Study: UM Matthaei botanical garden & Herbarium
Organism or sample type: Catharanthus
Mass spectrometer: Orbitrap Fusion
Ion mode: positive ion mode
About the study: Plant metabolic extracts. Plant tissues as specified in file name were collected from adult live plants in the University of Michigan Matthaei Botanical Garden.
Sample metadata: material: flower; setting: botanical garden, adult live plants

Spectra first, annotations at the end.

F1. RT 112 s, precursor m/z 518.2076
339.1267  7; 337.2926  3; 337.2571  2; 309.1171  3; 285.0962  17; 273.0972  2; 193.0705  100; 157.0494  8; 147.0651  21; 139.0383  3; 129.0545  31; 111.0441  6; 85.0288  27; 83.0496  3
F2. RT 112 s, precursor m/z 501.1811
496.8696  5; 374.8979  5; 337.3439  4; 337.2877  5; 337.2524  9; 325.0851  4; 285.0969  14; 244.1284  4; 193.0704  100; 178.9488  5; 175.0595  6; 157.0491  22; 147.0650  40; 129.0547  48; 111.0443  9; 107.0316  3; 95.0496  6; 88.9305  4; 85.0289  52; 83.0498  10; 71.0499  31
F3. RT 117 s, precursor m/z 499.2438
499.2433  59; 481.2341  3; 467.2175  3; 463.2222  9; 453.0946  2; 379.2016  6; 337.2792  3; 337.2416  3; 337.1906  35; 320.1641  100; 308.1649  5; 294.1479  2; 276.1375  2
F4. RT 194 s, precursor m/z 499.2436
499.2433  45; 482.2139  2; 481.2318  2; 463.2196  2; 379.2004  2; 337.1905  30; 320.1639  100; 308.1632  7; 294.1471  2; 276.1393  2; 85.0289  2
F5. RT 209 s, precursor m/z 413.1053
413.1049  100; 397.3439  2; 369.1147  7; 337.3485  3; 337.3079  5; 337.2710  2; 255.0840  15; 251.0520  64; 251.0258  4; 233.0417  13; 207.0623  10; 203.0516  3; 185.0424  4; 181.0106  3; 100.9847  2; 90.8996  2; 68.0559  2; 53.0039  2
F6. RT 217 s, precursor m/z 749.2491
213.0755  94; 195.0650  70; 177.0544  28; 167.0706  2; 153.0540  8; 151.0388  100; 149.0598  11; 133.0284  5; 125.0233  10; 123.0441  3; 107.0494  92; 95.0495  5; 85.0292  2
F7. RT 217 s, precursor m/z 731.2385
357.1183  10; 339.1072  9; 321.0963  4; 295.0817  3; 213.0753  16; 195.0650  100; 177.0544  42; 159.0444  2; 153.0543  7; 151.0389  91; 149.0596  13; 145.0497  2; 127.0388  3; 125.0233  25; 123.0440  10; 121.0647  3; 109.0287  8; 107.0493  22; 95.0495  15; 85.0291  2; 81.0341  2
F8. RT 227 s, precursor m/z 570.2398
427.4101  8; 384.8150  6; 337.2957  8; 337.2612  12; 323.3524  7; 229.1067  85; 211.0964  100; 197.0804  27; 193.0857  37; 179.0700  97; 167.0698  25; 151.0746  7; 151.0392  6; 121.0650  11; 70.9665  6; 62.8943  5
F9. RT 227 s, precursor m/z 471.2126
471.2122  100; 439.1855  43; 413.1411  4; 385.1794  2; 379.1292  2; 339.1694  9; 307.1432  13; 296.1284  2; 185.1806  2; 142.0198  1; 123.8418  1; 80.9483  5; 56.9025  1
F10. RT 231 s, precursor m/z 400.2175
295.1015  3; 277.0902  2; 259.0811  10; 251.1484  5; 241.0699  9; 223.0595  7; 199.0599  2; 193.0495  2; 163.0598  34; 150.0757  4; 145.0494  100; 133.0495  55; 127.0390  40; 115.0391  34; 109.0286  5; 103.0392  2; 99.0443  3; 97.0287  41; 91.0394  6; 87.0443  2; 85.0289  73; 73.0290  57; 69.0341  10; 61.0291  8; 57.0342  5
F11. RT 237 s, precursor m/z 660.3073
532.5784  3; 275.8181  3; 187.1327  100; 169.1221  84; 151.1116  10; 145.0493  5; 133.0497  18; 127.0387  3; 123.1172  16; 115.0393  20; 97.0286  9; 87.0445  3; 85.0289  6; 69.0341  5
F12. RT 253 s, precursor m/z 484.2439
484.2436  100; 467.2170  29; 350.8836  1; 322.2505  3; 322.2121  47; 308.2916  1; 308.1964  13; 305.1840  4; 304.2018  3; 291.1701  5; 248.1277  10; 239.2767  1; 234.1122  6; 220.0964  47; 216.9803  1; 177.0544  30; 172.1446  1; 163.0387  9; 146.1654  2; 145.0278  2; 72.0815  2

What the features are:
F1 (518.2076): Likely formula C19H32O15 ([M+NH4]+, ion C19H36NO15+). Likely class: Organooxygen compounds.
F2 (501.1811): Likely formula C19H32O15 ([M+H]+, ion C19H33O15+). Likely class: Organooxygen compounds.
F3 (499.2438): Fragments: 463.2222 C27H31N2O5+, 379.2016 C23H27N2O3+, 337.1906 C21H25N2O2+, 320.1641 C21H22NO2+. Likely formula C27H34N2O7 ([M+H]+, ion C27H35N2O7+).
F4 (499.2436): Likely formula C27H34N2O7 ([M+H]+, ion C27H35N2O7+).
F5 (413.1053): The precursor loses C6H10O5 (an anhydrohexose) to 251.0520. Secologanoside 7-methyl ester, C16H22O11, [M+Na]+, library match (level 2). SMILES C=CC1C(OC2OC(CO)C(O)C(O)C2O)OC=C(C(=O)O)C1CC(=O)O No standard was run, so an isomer is possible.
F6 (749.2491): Peaks explained: 213.0755 C10H13O5+, 151.0388 C8H7O3+. Best ion formula, uncertain: C32H45O20+.
Possible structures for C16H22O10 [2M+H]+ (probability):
Secologanate, C=CC1C(OC2OC(CO)C(O)C(O)C2O)OC=C(C(=O)O)C1CC=O, p=14%
Secologanic acid, C=CC1C(OC2OC(CO)C(O)C(O)C2O)OC=C2C(=O)OC(O)CC21, p=10%
other, p=76%
F7 (731.2385): Fragment formulas: 195.0650 C10H11O4+, 177.0544 C10H9O3+, 151.0389 C8H7O3+. Best ion formula, uncertain: C32H43O19+.
F8 (570.2398): Likely formula C23H36O15 ([M+NH4]+, ion C23H40NO15+). Likely class: Prenol lipids.
Possible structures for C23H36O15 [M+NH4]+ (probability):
COC(=O)C1=COC(OC2OC(COC3OC(CO)C(O)C(O)C3O)C(O)C(O)C2O)C2C(C)CC(O)C12, p=9%
C=CC1C(OC2OC(CO)C(O)C(O)C2O)OC=C(C(=O)OC)C1CCOC1OC(CO)C(O)C(O)C1O (in silico), p=9%
COC(=O)C1=COC(OC2OC(COC3OC(CO)C(O)C(O)C3O)C(O)C(O)C2O)C2C1CC(O)C2C, p=8%
other, p=74%
F9 (471.2126): Likely formula C25H30N2O7 ([M+H]+, ion C25H31N2O7+).
Possible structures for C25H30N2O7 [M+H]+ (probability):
CC=C1CN2CCC34C(=C(C(=O)OC)C1CC23)Nc1c(OC2OCC(O)C(O)C2O)cccc14, p=16%
other, p=84%
F10 (400.2175): Likely formula C16H30O10 ([M+NH4]+, ion C16H34NO10+).
Possible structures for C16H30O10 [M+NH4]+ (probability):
CC(C)CCOC1OC(COC2OCC(O)C(O)C2O)C(O)C(O)C1O, p=10%
CCCCCOC1OC(COC2OCC(O)C(O)C2O)C(O)C(O)C1O (in silico), p=8%
other, p=82%
F11 (660.3073): Fragments: 187.1327 C10H19O3+, 169.1221 C10H17O2+, 151.1116 C10H15O+, 133.0497 C5H9O4+, 123.1172 C9H15+, 115.0393 C5H7O3+. Likely formula C27H46O17 ([M+NH4]+, ion C27H50NO17+).
F12 (484.2439): Main product ions: 322.2121 C17H28N3O3+, 220.0964 C12H14NO3+. Composition C26H34N3O6+; not identified further.
